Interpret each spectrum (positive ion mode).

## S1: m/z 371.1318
strong (>30%): 371.1318 [C15H24NaO9+ (precursor)] 271.0789 [C10H16NaO7+ (C5H8O2 lost)]
medium (5-30%): 101.0598 [C5H9O2+]
weak (<5%): 315.0685 [C11H16NaO9+ (C4H8 lost)] 225.0737 [C9H14NaO5+ (C6H10O4 lost)] 311.1097 [C13H20NaO7+ (C2H4O2 lost)] 183.0631 [C7H12NaO4+ (C8H12O5 lost)] 215.0162 [C6H8NaO7+ (C9H16O2 lost)] 141.0523 [C5H10NaO3+] 211.0580
C15H24NaO9+; most likely C15H24O9 as [M+Na]+. No structure assigned. (p = 0.99). Observed at 6.9 min.

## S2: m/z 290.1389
strong (>30%): 209.0963 [C15H13O+ (CH7NO3 lost)] 273.1121 [C16H17O4+ (NH3 lost)] 255.1016 [C16H15O3+ (H2O + NH3 lost)] 227.1069 [C15H15O2+ (CH5NO2 lost)] 211.1118 [C15H15O+ (CH5NO3 lost)]
medium (5-30%): 183.1170 [C14H15+ (C2H5NO4 lost)] 135.0441 [C8H7O2+ (C8H13NO2 lost)] 133.0285 [C8H5O2+ (C8H15NO2 lost)] 290.1385 [C16H20NO4+ (precursor)]
weak (<5%): 237.0913 [C16H13O2+ (2 H2O + NH3 lost)]
The ion is C16H20NO4+. (p = 1.00). Observed at 6.4 min.

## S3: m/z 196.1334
strong (>30%): 114.0551 [C5H8NO2+ (C6H10 lost)] 86.0602 [C4H8NO+ (C7H10O lost)] 196.1334 [C11H18NO2+ (precursor)]
medium (5-30%): 83.0858 [C6H11+ (C5H7NO2 lost)] 168.1385 [C10H18NO+ (CO lost)] 178.1223 [C11H16NO+ (H2O lost)] 136.0760 [C8H10NO+ (C3H8O lost)] 96.0446 [C5H6NO+ (C6H12O lost)]
weak (<5%): 113.9639 122.0600
The ion is C11H18NO2+. Possibly formed in the source. (p = 0.99). Observed at 6.3 min.

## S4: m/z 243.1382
strong (>30%): 243.1383 [C16H19O2+ (precursor)] 215.1435 [C15H19O+ (CO lost)] 197.1328 [C15H17+ (CH2O2 lost)] 225.1280 [C16H17O+ (H2O lost)] 105.0701 [C8H9+ (C8H10O2 lost)] 93.0700 [C7H9+ (C9H10O2 lost)] 119.0493 [C8H7O+ (C8H12O lost)] 155.0858 [C12H11+ (C4H8O2 lost)] 121.0649 [C8H9O+ (C8H10O lost)] 179.1070 [C11H15O2+ (C5H4 lost)]
The ion is C16H19O2+. (p = 1.00). Observed at 7.1 min.

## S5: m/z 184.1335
strong (>30%): 121.1013 [C9H13+ (CH5NO2 lost)] 184.1335 [C10H18NO2+ (precursor)] 139.1119 [C9H15O+ (CH3NO lost)] 138.1279 [C9H16N+ (CH2O2 lost)] 93.0700 [C7H9+ (C3H9NO2 lost)] 97.1013 [C7H13+ (C3H5NO2 lost)]
medium (5-30%): 81.0702 [C6H9+ (C4H9NO2 lost)] 156.1385 [C9H18NO+ (CO lost)] 149.0963 [C10H13O+ (H2O + NH3 lost)] 95.0856 [C7H11+ (C3H7NO2 lost)]
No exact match. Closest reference: Sebacic acid, O=C(O)CCCCCCCCC(=O)O ([M+H-H2O]+ 185.1172), shifted by -0.9840 (+HN -O). Ion formula C10H18NO2+. The link is tentative. Observed at 6.5 min.

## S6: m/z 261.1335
strong (>30%): 179.1069 [C11H15O2+ (CH6O4 lost)] 151.1120 [C10H15O+ (C2H6O5 lost)] 211.1332 161.0963 [C11H13O+ (CH8O5 lost)] 115.0755 [C6H11O2+ (C6H10O4 lost)] 129.0912 [C7H13O2+ (C5H8O4 lost)] 133.1014 [C10H13+ (C2H8O6 lost)]
medium (5-30%): 147.1019 [C7H15O3+ (C5H6O3 lost)] 99.0079 [C4H3O3+ (C8H18O3 lost)] 145.0863 [C7H13O3+ (C5H8O3 lost)]
C12H21O6+; most likely C12H20O6 as [M+H]+. No structure assigned. (p = 0.89). Observed at 6.8 min.

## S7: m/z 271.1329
strong (>30%): 93.0700 [C7H9+ (C10H10O3 lost)] 225.1279 [C16H17O+ (CH2O2 lost)] 105.0700 [C8H9+ (C9H10O3 lost)] 215.1435 [C15H19O+ (C2O2 lost)] 207.1174 [C16H15+ (CH2O2 + H2O lost)] 119.0493 [C8H7O+ (C9H12O2 lost)] 197.1328 [C15H17+ (C2H2O3 lost)] 243.1382 [C16H19O2+ (CO lost)]
medium (5-30%): 121.0650 [C8H9O+ (C9H10O2 lost)] 155.0858 [C12H11+ (C5H8O3 lost)]
The ion is C17H19O3+. (p = 1.00). Observed at 7.1 min.

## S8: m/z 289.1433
strong (>30%): 289.1432 [C17H21O4+ (precursor)] 225.1281 [C16H17O+ (CH2O2 + H2O lost)] 243.1383 [C16H19O2+ (CH2O2 lost)] 271.1334 [C17H19O3+ (H2O lost)] 93.0699 [C7H9+ (C10H12O4 lost)]
medium (5-30%): 151.0755 [C9H11O2+ (C8H10O2 lost)] 105.0701 [C8H9+ (C9H12O4 lost)] 197.1328 [C15H17+ (C2H4O4 lost)] 119.0493 [C8H7O+ (C9H14O3 lost)] 271.1693
The ion is C17H21O4+. (p = 1.00). Observed at 7.0 min.

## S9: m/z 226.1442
strong (>30%): 194.1178 [C11H16NO2+ (CH4O lost)] 112.0394 [C5H6NO2+ (C7H14O lost)] 127.0391 [C6H7O3+ (C6H13N lost)]
medium (5-30%): 226.1436 [C12H20NO3+ (precursor)] 99.0441 [C5H7O2+ (C7H13NO lost)] 83.0858 [C6H11+ (C6H9NO3 lost)] 84.0446 [C4H6NO+ (C8H14O2 lost)] 144.0657 [C6H10NO3+ (C6H10 lost)]
weak (<5%): 100.1122 [C6H14N+ (C6H6O3 lost)] 162.0073
C12H20NO3+; most likely C12H19NO3 as [M+H]+. No structure assigned. (p = 0.93). Observed at 6.5 min.

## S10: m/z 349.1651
strong (>30%): 349.1654 [C19H25O6+ (precursor)] 331.1546 [C19H23O5+ (H2O lost)] 303.1604 [C18H23O4+ (CH2O2 lost)]
medium (5-30%): 285.1498 [C18H21O3+ (CH2O2 + H2O lost)] 243.1382 [C16H19O2+ (C3H6O4 lost)] 257.1534 [C17H21O2+ (C2H4O4 lost)] 331.1913 313.1448 [C19H21O4+ (2 H2O lost)] 229.1227 [C15H17O2+ (C4H8O4 lost)] 145.1015 [C11H13+]
The ion is C19H25O6+. (p = 1.00). Observed at 6.4 min.

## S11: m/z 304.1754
strong (>30%): 237.1126 [C13H17O4+ (CH9NO2 lost)] 177.0913 [C11H13O2+ (C3H13NO4 lost)] 255.1230 [C13H19O5+ (CH7NO lost)] 209.1172 [C12H17O3+ (C2H9NO3 lost)] 195.1021 [C11H15O3+ (C3H11NO3 lost)] 149.0964 [C10H13O+ (C4H13NO5 lost)] 205.0862 [C12H13O3+ (C2H13NO3 lost)] 269.1393 [C14H21O5+ (H2O + NH3 lost)] 244.1410
medium (5-30%): 223.0968 [C12H15O4+ (C2H11NO2 lost)]
The ion is C14H26NO6+. (p = 1.00). Observed at 6.9 min.

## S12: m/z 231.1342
strong (>30%): 128.0469 121.1013 [C9H13+ (CH6N2O4 lost)] 167.1069 149.0963 214.1076 [C10H16NO4+ (NH3 lost)]
medium (5-30%): 111.0442 [C6H7O2+ (C4H12N2O2 lost)] 123.1169 [C9H15+ (CH4N2O4 lost)] 110.0364 [C6H6O2+•] 166.0991 165.0913
C10H19N2O4+; most likely C10H15NO4 as [M+NH4]+. No structure assigned. (p = 0.95). Observed at 6.3 min.

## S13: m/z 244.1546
strong (>30%): 227.1282 [C12H19O4+ (NH3 lost)] 113.0598 [C6H9O2+ (C6H13NO2 lost)]
medium (5-30%): 213.1124 [C11H17O4+ (CH5N lost)] 209.1176 [C12H17O3+ (H2O + NH3 lost)] 195.1017 [C11H15O3+ (CH7NO lost)] 177.0913 [C11H13O2+ (CH9NO2 lost)] 149.0963 [C10H13O+ (C2H9NO3 lost)] 109.0650 [C7H9O+ (C5H13NO3 lost)] 127.0755 [C7H11O2+ (C5H11NO2 lost)] 151.1120 [C10H15O+ (C2H7NO3 lost)]
The ion is C12H22NO4+. (p = 1.00). Observed at 7.1 min.

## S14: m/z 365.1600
strong (>30%): 365.1588 [C19H25O7+ (precursor)] 99.0442 [C5H7O2+] 117.0548 [C5H9O3+] 347.1499 [C19H23O6+ (H2O lost)]
medium (5-30%): 287.1285 [C17H19O4+ (C2H6O3 lost)] 319.1546 [C18H23O5+ (CH2O2 lost)] 329.1707 255.1382 [C17H19O2+ (C2H6O5 lost)] 301.1443 [C18H21O4+ (CH2O2 + H2O lost)] 157.1017 [C12H13+]
The ion is C19H25O7+. (p = 1.00). Observed at 6.1 min.

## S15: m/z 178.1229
strong (>30%): 178.1229 [C11H16NO+ (precursor)] 119.0493 [C8H7O+ (C3H9N lost)]
medium (5-30%): 86.0602 [C4H8NO+ (C7H8 lost)] 105.0336 [C7H5O+ (C4H11N lost)]
weak (<5%): 91.0543 133.0648 109.0650
C11H16NO+; most likely C11H15NO as [M+H]+. No structure assigned. (p = 0.99). Observed at 6.8 min.

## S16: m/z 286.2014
strong (>30%): 173.1328 [C13H17+ (C2H11NO4 lost)] 233.1539 [C15H21O2+ (2 H2O + NH3 lost)]
medium (5-30%): 215.1435 [C15H19O+ (H9NO3 lost)] 177.0913 133.1013 [C10H13+ (C5H15NO4 lost)] 193.1226 [C12H17O2+ (C3H11NO2 lost)] 197.1327 [C15H17+ (H11NO4 lost)] 159.0807 119.0857 [C9H11+ (C6H17NO4 lost)] 191.1068 [C12H15O2+ (C3H13NO2 lost)]
The ion is C15H28NO4+. (p = 1.00). Observed at 6.8 min.

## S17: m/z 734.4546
strong (>30%): 99.0441 [C5H7O2+] 89.0598 [C4H9O2+] 133.0861 [C6H13O3+]
medium (5-30%): 87.0442 [C4H7O2+] 99.0805 [C6H11O+] 177.1123 [C8H17O4+] 143.1068 [C8H15O2+] 215.1272 [C11H19O4+] 81.0702 [C6H9+] 117.0548 [C5H9O3+]
C33H68NO16+; most likely C33H64O16 as [M+NH4]+. No structure assigned. (p = 0.97). Observed at 6.9 min.

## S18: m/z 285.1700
strong (>30%): 137.1327 [C10H17+ (C5H8O5 lost)] 211.0968 [C11H15O4+ (C4H10O lost)] 165.0913 [C10H13O2+ (C5H12O3 lost)] 193.0863 227.1281 [C12H19O4+ (C3H6O lost)]
medium (5-30%): 267.1592 [C15H23O4+ (H2O lost)] 203.1433 [C14H19O+ (CH6O4 lost)] 123.0806 [C8H11O+ (C7H14O4 lost)] 249.1486 [C15H21O3+ (2 H2O lost)] 95.0857 [C7H11+ (C8H14O5 lost)]
The ion is C15H25O5+. (p = 1.00). Observed at 6.1 min.

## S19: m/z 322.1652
strong (>30%): 305.1384 [C17H21O5+ (NH3 lost)] 287.1280 [C17H19O4+ (H2O + NH3 lost)]
medium (5-30%): 241.1228 [C16H17O2+ (CH7NO3 lost)] 223.1125 [C16H15O+ (CH9NO4 lost)] 259.1330 [C16H19O3+ (CH5NO2 lost)] 322.1666 [C17H24NO5+ (precursor)] 195.1171 [C15H15+ (C2H9NO5 lost)] 213.1275 [C15H17O+ (C2H7NO4 lost)] 197.1329 [C15H17+ (C2H7NO5 lost)] 105.0700 [C8H9+]
C17H24NO5+; most likely C17H20O5 as [M+NH4]+. No structure assigned. (p = 0.98). Observed at 6.2 min.

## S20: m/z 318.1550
strong (>30%): 156.0657 [C7H10NO3+ (C7H14O4 lost)]
medium (5-30%): 184.0607 [C8H10NO4+ (C6H14O3 lost)] 276.1443 [C12H22NO6+ (C2H2O lost)] 174.0763 [C7H12NO4+ (C7H12O3 lost)] 202.0712 [C8H12NO5+ (C6H12O2 lost)] 166.0501 [C8H8NO3+ (C6H16O4 lost)] 114.0551 [C5H8NO2+] 230.1390 [C11H20NO4+ (C3H4O3 lost)]
weak (<5%): 240.1233 258.1336
The ion is C14H24NO7+. Likely class: Carboxylic acids and derivatives. (p = 1.00). Observed at 6.1 min.

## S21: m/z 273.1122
strong (>30%): 209.0964 [C15H13O+ (CH2O2 + H2O lost)]
medium (5-30%): 273.1120 [C16H17O4+ (precursor)] 227.1070 [C15H15O2+ (CH2O2 lost)] 211.1120 [C15H15O+ (CH2O3 lost)] 255.1015 [C16H15O3+ (H2O lost)] 133.0286 [C8H5O2+ (C8H12O2 lost)] 135.0442 [C8H7O2+ (C8H10O2 lost)] 183.1170 [C14H15+ (C2H2O4 lost)] 194.0727
weak (<5%): 181.1016 [C14H13+ (C2H4O4 lost)]
The ion is C16H17O4+. (p = 1.00). Observed at 6.3 min.

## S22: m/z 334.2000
strong (>30%): 334.2015 [C19H28NO4+ (precursor)] 289.1433 [C17H21O4+ (C2H7N lost)] 271.1328 [C17H19O3+ (C2H9NO lost)]
medium (5-30%): 317.1743 [C19H25O4+ (NH3 lost)] 243.1392 [C16H19O2+ (C3H9NO2 lost)] 288.1659 316.1932 123.0805 [C8H11O+] 302.1412 93.0699 [C7H9+]
The ion is C19H28NO4+. (p = 0.99). Observed at 7.0 min.

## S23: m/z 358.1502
strong (>30%): 149.0236 [C8H5O3+] 117.0547 [C5H9O3+] 207.0655 [C11H11O4+ (C5H13NO4 lost)]
medium (5-30%): 323.1487 323.1123 [C16H19O7+ (H2O + NH3 lost)] 341.1600 295.1537 291.1226 263.1281 [C15H19O4+ (CH5NO4 lost)] 309.1332
C16H24NO8+; most likely C16H20O8 as [M+NH4]+. No structure assigned. Likely class: Benzene and substituted derivatives. (p = 0.94). Observed at 6.4 min.

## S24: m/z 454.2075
strong (>30%): 419.1701 [C22H27O8+ (H2O + NH3 lost)] 373.1657 [C21H25O6+ (CH7NO3 lost)] 437.1841 401.1520 391.1791 341.1388 [C20H21O5+ (C2H11NO4 lost)] 387.1427 355.1543 [C21H23O5+ (CH9NO4 lost)] 447.3501 359.1500 [C20H23O6+ (C2H9NO3 lost)]
The ion is C22H32NO9+. (p = 1.00). Observed at 6.0 min.

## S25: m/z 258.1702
strong (>30%): 113.0598 [C6H9O2+ (C7H15NO2 lost)] 111.0806 [C7H11O+ (C6H13NO3 lost)] 223.1333 [C13H19O3+ (H2O + NH3 lost)] 241.1437 [C13H21O4+ (NH3 lost)]
medium (5-30%): 205.1226 [C13H17O2+ (2 H2O + NH3 lost)] 177.1277 [C12H17O+ (CH7NO3 lost)] 195.1382 [C12H19O2+ (CH5NO2 lost)] 258.1676 [C13H24NO4+ (precursor)] 121.1012 [C9H13+ (C4H11NO4 lost)]
weak (<5%): 93.0699
The ion is C13H24NO4+. Likely class: Lactones. (p = 1.00). Observed at 6.4 min.

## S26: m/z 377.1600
strong (>30%): 377.1582 [C20H25O7+ (precursor)] 359.1493 [C20H23O6+ (H2O lost)]
medium (5-30%): 331.1546 [C19H23O5+ (CH2O2 lost)] 299.1283 [C18H19O4+ (C2H6O3 lost)] 345.1368 225.1290 359.1870 253.1222 [C17H17O2+ (C3H8O5 lost)] 145.1014 [C11H13+] 313.1440 [C19H21O4+ (CH2O2 + H2O lost)]
The ion is C20H25O7+. (p = 1.00). Observed at 6.4 min.

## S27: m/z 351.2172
strong (>30%): 287.2000 [C19H27O2+ (CH2O2 + H2O lost)] 213.1276 269.1900 [C19H25O+ (CH6O4 lost)] 259.1334
medium (5-30%): 333.2067 [C20H29O4+ (H2O lost)] 315.1965 [C20H27O3+ (2 H2O lost)] 351.2163 [C20H31O5+ (precursor)] 333.1696 287.1655 [C18H23O3+ (C2H8O2 lost)] 231.1377 [C15H19O2+ (C5H12O3 lost)]
The ion is C20H31O5+. (p = 1.00). Observed at 6.5 min.

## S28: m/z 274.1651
strong (>30%): 242.1390 [C12H20NO4+ (CH4O lost)] 90.0551 225.1128 [C12H17O4+ (CH7NO lost)] 207.1019 [C12H15O3+ (CH9NO2 lost)] 239.1279 [C13H19O4+ (H2O + NH3 lost)] 203.1278 [C10H19O4+ (C3H5NO lost)] 207.1382 179.1070 [C11H15O2+ (C2H9NO3 lost)] 197.1179 [C11H17O3+ (C2H7NO2 lost)]
medium (5-30%): 107.0855 [C8H11+ (C5H13NO5 lost)]
The ion is C13H24NO5+. (p = 0.99). Observed at 6.6 min.

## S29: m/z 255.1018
strong (>30%): 209.0968 [C15H13O+ (CH2O2 lost)] 195.1014
medium (5-30%): 135.0806 [C9H11O+ (C7H4O2 lost)] 177.0914 173.0853 149.0964 119.0857 [C9H11+ (C7H4O3 lost)] 181.0863 107.0858 [C8H11+ (C8H4O3 lost)] 159.1168
The ion is C16H15O3+. (p = 1.00). Observed at 6.5 min.

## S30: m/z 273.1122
strong (>30%): 209.0965 [C15H13O+ (CH2O2 + H2O lost)]
medium (5-30%): 133.0286 [C8H5O2+ (C8H12O2 lost)] 273.1122 [C16H17O4+ (precursor)] 227.1071 [C15H15O2+ (CH2O2 lost)] 135.0442 [C8H7O2+ (C8H10O2 lost)] 194.0728
weak (<5%): 181.1014 255.1013 193.1014 159.0444
C16H17O4+; most likely C16H16O4 as [M+H]+. No structure assigned. (p = 0.78). Observed at 7.2 min.

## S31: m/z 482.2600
strong (>30%): 217.1074 [C10H17O5+] 187.0968 [C9H15O4+] 155.0705 [C8H11O3+] 111.0442 [C6H7O2+] 173.0812 [C8H13O4+] 143.0704 [C7H11O3+]
medium (5-30%): 249.1333 [C11H21O6+] 161.0811 [C7H13O4+] 261.1332 [C12H21O6+] 115.0754 [C6H11O2+]
C21H40NO11+; most likely C21H36O11 as [M+NH4]+. No structure assigned. (p = 0.94). Observed at 7.2 min.

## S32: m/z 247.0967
strong (>30%): 113.0598 [C6H9O2+ (C8H6O2 lost)]
medium (5-30%): 247.0964 [C14H15O4+ (precursor)] 187.0755 [C12H11O2+ (C2H4O2 lost)] 135.0806 [C9H11O+ (C5H4O3 lost)] 159.0807 [C11H11O+ (C3H4O3 lost)] 165.0913 [C10H13O2+ (C4H2O2 lost)] 215.0706 [C13H11O3+ (CH4O lost)] 188.0835 [C12H12O2+•] 121.0285 [C7H5O2+ (C7H10O2 lost)] 137.0962
The ion is C14H15O4+. (p = 0.99). Observed at 6.1 min.

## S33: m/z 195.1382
strong (>30%): 137.0963 [C9H13O+ (C3H6O lost)] 121.1013 [C9H13+ (C3H6O2 lost)] 195.1379 [C12H19O2+ (precursor)] 177.1276 [C12H17O+ (H2O lost)]
medium (5-30%): 149.1328 [C11H17+ (CH2O2 lost)] 107.0857 [C8H11+ (C4H8O2 lost)] 135.1170 [C10H15+ (C2H4O2 lost)] 119.0857 [C9H11+ (C3H8O2 lost)] 93.0700 [C7H9+ (C5H10O2 lost)] 111.0806 [C7H11O+ (C5H8O lost)]
The ion is C12H19O2+. (p = 1.00). Observed at 6.8 min.

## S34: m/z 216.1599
strong (>30%): 184.1333 [C10H18NO2+ (CH4O lost)] 121.1012 [C9H13+ (C2H9NO3 lost)] 139.1118 [C9H15O+ (C2H7NO2 lost)]
medium (5-30%): 138.1278 [C9H16N+ (C2H6O3 lost)] 149.0962 [C10H13O+ (CH9NO2 lost)] 156.1385 [C9H18NO+ (C2H4O2 lost)] 81.0701 [C6H9+ (C5H13NO3 lost)] 93.0699 [C7H9+ (C4H13NO3 lost)] 166.1227 [C10H16NO+ (CH6O2 lost)] 97.1012 [C7H13+ (C4H9NO3 lost)]
C11H22NO3+; most likely C11H21NO3 as [M+H]+. No structure assigned. (p = 1.00). Observed at 6.5 min.

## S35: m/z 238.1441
strong (>30%): 206.1179 [C12H16NO2+ (CH4O lost)] 189.0548 178.1217
medium (5-30%): 124.0394 [C6H6NO2+ (C7H14O lost)] 95.0858 [C7H11+ (C6H9NO3 lost)] 83.0858 [C6H11+ (C7H9NO3 lost)] 161.0595 [C10H9O2+ (C3H11NO lost)] 238.1436 [C13H20NO3+ (precursor)] 206.0541 81.0337 [C5H5O+ (C8H15NO2 lost)]
The ion is C13H20NO3+. (p = 0.99). Observed at 6.7 min.

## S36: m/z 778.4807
strong (>30%): 99.0442 [C5H7O2+] 89.0599 [C4H9O2+] 133.0861 [C6H13O3+]
medium (5-30%): 87.0442 [C4H7O2+] 117.0549 [C5H9O3+] 177.1126 [C8H17O4+] 99.0805 [C6H11O+] 161.0812 [C7H13O4+]
weak (<5%): 113.0962 81.0702
C35H72NO17+; most likely C35H68O17 as [M+NH4]+. No structure assigned. (p = 0.98). Observed at 7.1 min.
Ranked candidates for C35H68O17 [M+NH4]+: 0.16 C#CCOCCOCCOCCOCCOCCOCCOCCOCCOCCOCCOCCOCCOCCOCCOCCOCCO; 0.84 none of these

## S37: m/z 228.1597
strong (>30%): 196.1333 [C11H18NO2+ (CH4O lost)] 114.0550 [C5H8NO2+ (C7H14O lost)]
medium (5-30%): 129.0546 [C6H9O3+ (C6H13N lost)] 101.0598 [C5H9O2+ (C7H13NO lost)] 83.0857 [C6H11+ (C6H11NO3 lost)] 86.0601 [C4H8NO+ (C8H14O2 lost)] 228.1596 [C12H22NO3+ (precursor)] 100.1121 [C6H14N+ (C6H8O3 lost)] 168.1384 [C10H18NO+ (C2H4O2 lost)] 113.0597 [C6H9O2+ (C6H13NO lost)]
The ion is C12H22NO3+. Likely class: Fatty Acyls. (p = 1.00). Observed at 6.3 min.

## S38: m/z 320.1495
strong (>30%): 163.0392 [C9H7O3+ (C8H15NO2 lost)] 239.1072 [C16H15O2+ (CH7NO3 lost)] 279.0177 285.1121 [C17H17O4+ (H2O + NH3 lost)] 303.1228 [C17H19O5+ (NH3 lost)] 84.9599
medium (5-30%): 257.1178 [C16H17O3+ (CH5NO2 lost)] 297.0283 95.0856 [C7H11+] 147.0443 [C9H7O2+ (C8H15NO3 lost)]
C17H22NO5+; most likely C17H18O5 as [M+NH4]+. No structure assigned. (p = 0.96). Observed at 6.9 min.

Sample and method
Source given for the study: environmental samples
Instrument: Q Exactive
Extract: solid-phase extraction (PPL)
Material: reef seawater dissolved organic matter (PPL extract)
Setting: coral reef, Moorea
Data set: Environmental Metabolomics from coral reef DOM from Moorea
